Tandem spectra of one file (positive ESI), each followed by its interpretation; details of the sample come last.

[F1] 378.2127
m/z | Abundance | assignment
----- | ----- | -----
83.0493 | 89 | C5H7O+
97.0649 | 54 | C6H9O+
101.0598 | 120 | C5H9O2+
111.0441 | 687 | C6H7O2+
115.0754 | 248 | C6H11O2+
129.0546 | 383 | 
143.0703 | 731 | C7H11O3+
147.0652 | 114 | 
161.0809 | 706 | C7H13O4+
183.1017 | 168 | C10H15O3+
201.1122 | 369 | C10H17O4+
215.1280 | 1000 | C11H19O4+
361.1871 | 60 | C17H29O8+
Interpretation: C17H32NO8+; most likely C17H28O8 as [M+NH4]+. No structure assigned. RT = 514 s.
Candidates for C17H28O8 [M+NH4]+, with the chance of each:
- 0.07 COC(=O)CCCCC(=O)OCCCCOC(=O)CCCCC(=O)O (in silico)
- 0.04 O=C(O)CCCCCC(=O)OCCCCOC(=O)CCCCC(=O)O (in silico)
- 0.89 not listed

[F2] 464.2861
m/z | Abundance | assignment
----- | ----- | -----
83.0493 | 70 | C5H7O+
83.0857 | 615 | C6H11+
101.0598 | 361 | C5H9O2+
101.0961 | 52 | C6H13O+
111.0441 | 661 | C6H7O2+
129.0546 | 881 | 
147.0652 | 731 | 
175.0966 | 54 | C8H15O4+
183.1017 | 153 | C10H15O3+
201.1122 | 1000 | C10H17O4+
211.1328 | 131 | C12H19O3+
229.1436 | 274 | C12H21O4+
329.1598 | 148 | 
347.1700 | 45 | C16H27O8+
357.1913 | 48 | 
382.2285 | 144 | 
411.2385 | 44 | C22H35O7+
429.2491 | 123 | C22H37O8+
Interpretation: C22H42NO9+; most likely C22H38O9 as [M+NH4]+. No structure assigned. RT = 507 s

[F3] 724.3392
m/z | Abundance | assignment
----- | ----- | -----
83.0493 | 50 | C5H7O+
111.0441 | 132 | C6H7O2+
129.0547 | 47 | 
155.0704 | 621 | C8H11O3+
173.0810 | 1000 | C8H13O4+
217.1073 | 399 | C10H17O5+
345.1548 | 399 | C16H25O8+
389.1810 | 130 | C18H29O9+
517.2283 | 80 | C24H37O12+
Interpretation: C32H54NO17+; most likely C32H50O17 as [M+NH4]+. No structure assigned. RT = 515 s

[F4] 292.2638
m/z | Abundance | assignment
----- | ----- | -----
95.0855 | 5 | C7H11+
101.0598 | 17 | 
111.0442 | 13 | 
113.1325 | 10 | C8H17+
115.0754 | 25 | 
129.0546 | 14 | 
130.0580 | 7 | 
135.0805 | 59 | C9H11O+
147.0652 | 12 | 
148.0686 | 7 | 
180.1384 | 129 | C11H18NO+
191.1433 | 6 | C13H19O+
233.1904 | 9 | C16H25O+
247.2060 | 41 | C17H27O+
292.2632 | 1000 | C19H34NO+ (precursor)
Interpretation: C19H34NO+; most likely C19H33NO as [M+H]+. No structure assigned. RT = 511 s

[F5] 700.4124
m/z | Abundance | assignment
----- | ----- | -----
89.0599 | 158 | C4H9O2+
99.0442 | 1000 | C5H7O2+
99.0806 | 49 | C6H11O+
133.0861 | 129 | C6H13O3+
143.0705 | 43 | C7H11O3+
Interpretation: C32H62NO15+; most likely C32H58O15 as [M+NH4]+. No structure assigned. RT = 510 s

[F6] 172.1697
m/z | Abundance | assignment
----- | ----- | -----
109.1013 | 16 | C8H13+
116.1071 | 193 | C6H14NO+
130.1591 | 193 | C8H20N+
172.1697 | 1000 | C10H22NO+ (precursor)
Interpretation: C10H22NO+; most likely C10H21NO as [M+H]+. No structure assigned. Likely class: Carboxylic acids and derivatives. RT = 509 s.
Candidates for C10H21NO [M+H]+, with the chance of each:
- 0.17 N,N-Dibutylacetamide, CCCCN(CCCC)C(C)=O
- 0.83 not listed

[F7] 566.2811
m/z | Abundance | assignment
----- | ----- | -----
83.0493 | 49 | C5H7O+
111.0441 | 142 | C6H7O2+
155.0703 | 740 | C8H11O3+
173.0809 | 252 | C8H13O4+
187.0965 | 1000 | C9H15O4+
217.1072 | 515 | C10H17O5+
345.1546 | 188 | C16H25O8+
359.1703 | 300 | C17H27O8+
389.1808 | 147 | C18H29O9+
Interpretation: C25H44NO13+; most likely C25H40O13 as [M+NH4]+. No structure assigned. RT = 519 s

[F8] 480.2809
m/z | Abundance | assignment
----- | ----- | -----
83.0494 | 77 | C5H7O+
89.0598 | 91 | C4H9O2+
99.0441 | 57 | C5H7O2+
101.0598 | 250 | C5H9O2+
111.0441 | 607 | C6H7O2+
117.0911 | 521 | C6H13O2+
129.0547 | 599 | 
135.1016 | 422 | C6H15O3+
147.0653 | 302 | 
155.0704 | 528 | C8H11O3+
157.0863 | 66 | C8H13O3+
173.0810 | 414 | C8H13O4+
183.1017 | 215 | C10H15O3+
201.1122 | 1000 | C10H17O4+
227.1279 | 168 | C12H19O4+
245.1386 | 237 | C12H21O5+
263.1491 | 74 | C12H23O6+
317.1967 | 65 | C16H29O6+
329.1606 | 42 | 
373.1859 | 394 | 
445.2439 | 433 | C22H37O9+
Interpretation: C22H42NO10+; most likely C22H38O10 as [M+NH4]+. No structure assigned. Likely class: Carboxylic acids and derivatives. RT = 514 s

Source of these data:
Source given for the study: environmental samples
Mass spectrometer: Q Exactive
Study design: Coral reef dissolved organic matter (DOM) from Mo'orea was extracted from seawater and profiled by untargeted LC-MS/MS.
Material: seawater DOM (PPL extract)
Method: Q Exactive LC-MS/MS, PPL extract
Setting: coral reef, Mo'orea
Dataset: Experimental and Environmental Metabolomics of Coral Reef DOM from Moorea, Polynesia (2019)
